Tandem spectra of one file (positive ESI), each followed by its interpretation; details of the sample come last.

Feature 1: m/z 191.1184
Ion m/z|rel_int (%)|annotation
68.0499|27|C4H6N+
70.0655|3|C4H8N+
82.0652|4|C5H8N+
94.0286|4|C5H4NO+ (C6H11N lost)
99.0917|4|C5H11N2+ (C6H4O lost)
120.0811|5|C8H10N+ (C3H5NO lost)
133.0644|2|C9H9O+ (C2H6N2 lost)
148.0631|2|
148.0753|2|C9H10NO+ (C2H5N lost)
148.1122|2|C10H14N+ (HNCO lost)
150.0916|6|C9H12NO+ (C2H3N lost)
160.0755|2|C10H10NO+ (CH5N lost)
160.1128|2|
163.1234|3|C10H15N2+ (CO lost)
173.1082|3|C11H13N2+ (H2O lost)
174.0918|9|C11H12NO+ (NH3 lost)
174.1284|2|
191.1183|100|C11H15N2O+ precursor
Assignment: The ion is C11H15N2O+. (p = 0.97). tR 2.5 min.

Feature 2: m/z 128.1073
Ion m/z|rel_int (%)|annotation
55.0548|4|C4H7+ (C3H7NO lost)
58.0293|20|C2H4NO+ (C5H10 lost)
68.9824|2|
69.0702|10|C5H9+ (C2H5NO lost)
70.0656|3|C4H8N+ (C3H6O lost)
71.0858|8|C5H11+ (C2H3NO lost)
72.0813|4|C4H10N+ (C3H4O lost)
81.0701|3|C6H9+ (CH5NO lost)
82.0652|2|C5H8N+ (C2H6O lost)
83.0858|5|C6H11+ (CH3NO lost)
84.0806|2|C5H10N+ (C2H4O lost)
97.0649|31|C6H9O+ (CH5N lost)
100.0244|4|
128.1073|100|C7H14NO+ precursor
Assignment: The ion is C7H14NO+. (p = 1.00). tR 2.5 min.

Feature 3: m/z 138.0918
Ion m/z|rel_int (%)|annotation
55.0547|59|C4H7+ (C4H5NO lost)
58.0294|30|C2H4NO+ (C6H8 lost)
67.0547|36|C5H7+ (C3H5NO lost)
70.0654|45|C4H8N+ (C4H4O lost)
81.0702|59|C6H9+ (C2H3NO lost)
83.0859|59|C6H11+ (C2HNO lost)
83.9250|36|
84.0811|57|C5H10N+ (C3H2O lost)
95.0856|39|C7H11+ (HNCO lost)
96.0807|85|C6H10N+ (C2H2O lost)
97.0648|41|C6H9O+ (C2H3N lost)
98.0603|100|C5H8NO+ (C3H4 lost)
98.0728|30|
98.0967|60|
99.0556|60|
112.0761|41|C6H10NO+ (C2H2 lost)
117.8533|30|
122.0603|80|C7H8NO+ (CH4 lost)
Assignment: The ion is C8H12NO+. (p = 0.96). tR 2.5 min.

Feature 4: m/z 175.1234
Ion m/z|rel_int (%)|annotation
80.0497|50|C5H6N+ (C6H9N lost)
94.0289|21|
95.0854|20|C7H11+ (C4H4N2 lost)
108.0441|18|
108.0806|18|C7H10N+ (C4H5N lost)
121.0762|33|C7H9N2+ (C4H6 lost)
122.0970|18|C8H12N+ (C3H3N lost)
124.0395|42|
132.0807|26|C9H10N+ (C2H5N lost)
134.0967|49|C9H12N+ (C2H3N lost)
135.0920|24|C8H11N2+ (C3H4 lost)
136.0763|17|
148.1125|37|C10H14N+ (HCN lost)
149.1077|100|C9H13N2+ (C2H2 lost)
150.0918|52|
159.0917|20|C10H11N2+ (CH4 lost)
160.0759|61|
160.1123|70|
Assignment: The ion is C11H15N2+. (p = 0.91). tR 2.5 min.

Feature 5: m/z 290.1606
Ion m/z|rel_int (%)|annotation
70.0654|10|
86.0964|3|
97.0649|4|C6H9O+
101.0598|22|C5H9O2+
109.0650|13|C7H9O+
111.0442|15|C6H7O2+
120.0809|5|
121.1011|6|C9H13+
123.0806|7|C8H11O+
127.0756|31|C7H11O2+
139.1124|12|C9H15O+
157.1230|4|C9H17O2+
167.1067|14|C10H15O2+
169.0862|100|C9H13O3+
185.1179|7|C10H17O3+
209.1172|4|
227.1281|20|C12H19O4+ (CH5NO2 lost)
255.1230|5|C13H19O5+ (H2O + NH3 lost)
Assignment: C13H24NO6+; most likely C13H20O6 as [M+NH4]+. No structure assigned. (p = 0.91). tR 2.5 min.
Possible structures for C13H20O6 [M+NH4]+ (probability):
6,8-dioxotridecanedioic acid, O=C(O)CCCCC(=O)CC(=O)CCCCC(=O)O, p=0.05
CCC1CC(=O)OC(C)CC(=O)OC(C)CC(=O)O1, p=0.03
CC(C)(CC(=O)CC(=O)CC(C)(C)C(=O)O)C(=O)O (in silico), p=0.03
other, p=0.89

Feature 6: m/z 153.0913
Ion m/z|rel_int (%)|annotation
69.0702|8|C5H9+ (C4H4O2 lost)
82.0655|34|
84.0814|9|
93.0701|75|C7H9+ (C2H4O2 lost)
95.0493|13|C6H7O+ (C3H6O lost)
97.0398|8|
97.0760|12|
102.0221|14|
108.0445|26|
108.0810|12|
110.0965|11|
111.0442|8|C6H7O2+ (C3H6 lost)
111.0555|10|
111.0807|100|C7H11O+ (C2H2O lost)
124.0763|16|
125.0965|10|C8H13O+ (CO lost)
130.0172|21|
135.0809|12|C9H11O+ (H2O lost)
Assignment: The ion is C9H13O2+. (p = 1.00). tR 2.6 min.

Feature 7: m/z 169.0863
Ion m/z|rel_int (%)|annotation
70.0655|5|
71.0496|3|
79.0546|5|C6H7+ (C3H6O3 lost)
81.0701|37|C6H9+ (C3H4O3 lost)
85.0647|3|
99.0806|4|
100.0396|4|
109.0651|100|C7H9O+ (C2H4O2 lost)
110.0682|4|
111.0443|26|C6H7O2+ (C3H6O lost)
123.0808|35|C8H11O+ (CH2O2 lost)
127.0760|12|C7H11O2+ (C2H2O lost)
127.1233|4|
138.0915|5|
150.0913|10|
151.0757|6|C9H11O2+ (H2O lost)
152.1073|3|
169.0877|13|C9H13O3+ precursor
Assignment: The ion is C9H13O3+. (p = 1.00). tR 2.6 min.

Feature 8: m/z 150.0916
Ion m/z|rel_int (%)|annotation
72.0447|3|C3H6NO+ (C6H6 lost)
82.0140|4|
94.0655|3|C6H8N+ (C3H4O lost)
96.0441|2|C5H6NO+ (C4H6 lost)
100.0245|6|
105.0338|14|C7H5O+ (C2H7N lost)
105.0702|23|C8H9+ (CH3NO lost)
106.0372|2|
109.0760|3|
110.0087|7|
122.0605|3|C7H8NO+ (C2H4 lost)
122.0968|4|C8H12N+ (CO lost)
128.0196|21|
132.0814|3|C9H10N+ (H2O lost)
133.0650|3|C9H9O+ (NH3 lost)
133.1017|6|
146.0302|2|
150.0917|100|C9H12NO+ precursor
Assignment: The ion is C9H12NO+. (p = 0.97). tR 2.6 min.

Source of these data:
Sample origin: Homo sapiens
Instrument: Q Exactive
Preparation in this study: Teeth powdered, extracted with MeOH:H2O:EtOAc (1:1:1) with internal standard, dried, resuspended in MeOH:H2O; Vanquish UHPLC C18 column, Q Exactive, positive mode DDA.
Treatment: hydrogen peroxide bleaching
Material: tooth crown (enamel and dentin)
Method: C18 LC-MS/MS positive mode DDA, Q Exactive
Study: phase 3 300 human teeth samples
